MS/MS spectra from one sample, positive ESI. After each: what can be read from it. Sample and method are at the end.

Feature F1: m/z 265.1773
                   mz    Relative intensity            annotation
             265.1772                  1.00           precursor
             207.1357                  0.86 C11H20NaO2+ (C3H6O lost)
             109.0648                  0.06 C7H9O+ (C7H17NaO2 lost)
             123.0804                  0.05 C8H11O+ (C6H15NaO2 lost)
             121.1013                  0.03
             205.1216                  0.03
             135.0804                  0.03
              81.0699                  0.02
             205.0838                  0.02
             131.0852                  0.02
ID: Composition C14H26NaO3+; not identified further. Estimated probability 0.94. RT = 608 s

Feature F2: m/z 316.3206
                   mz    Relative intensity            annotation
             316.3207                  1.00           precursor
             106.0863                  0.25
              88.0757                  0.18
              70.0654                  0.07
              71.0857                  0.04              C5H11+
              85.1014                  0.02              C6H13+
             298.3092                  0.01
             255.2324                  0.01
ID: Composition C19H42NO2+; not identified further. Estimated probability 1.00. RT = 603 s

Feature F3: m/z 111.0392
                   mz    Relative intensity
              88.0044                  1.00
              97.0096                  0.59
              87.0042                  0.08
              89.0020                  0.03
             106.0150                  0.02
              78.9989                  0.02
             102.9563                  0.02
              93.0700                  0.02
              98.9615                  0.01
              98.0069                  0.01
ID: No annotation. RT = 641 s

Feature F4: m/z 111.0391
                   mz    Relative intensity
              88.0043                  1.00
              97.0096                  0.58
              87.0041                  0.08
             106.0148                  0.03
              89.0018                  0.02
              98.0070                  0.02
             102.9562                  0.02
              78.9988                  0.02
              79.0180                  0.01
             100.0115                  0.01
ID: Unknown. RT = 622 s

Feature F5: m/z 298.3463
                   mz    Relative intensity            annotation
             298.3464                  1.00           precursor
              71.0858                  0.18              C5H11+
              85.1013                  0.12              C6H13+
             136.0617                  0.03
             142.9384                  0.02
             119.0856                  0.01
             281.1166                  0.01
              83.0856                  0.01              C6H11+
              97.0647                  0.01
             105.0698                  0.01
ID: Composition C20H44N+; not identified further. Likely class: Organonitrogen compounds. Estimated probability 0.92. RT = 712 s

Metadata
Acquired on: Q Exactive
Method: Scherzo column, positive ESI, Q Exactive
Run type: blank
Dataset: Tomato Endophyte Positive Mode
Repository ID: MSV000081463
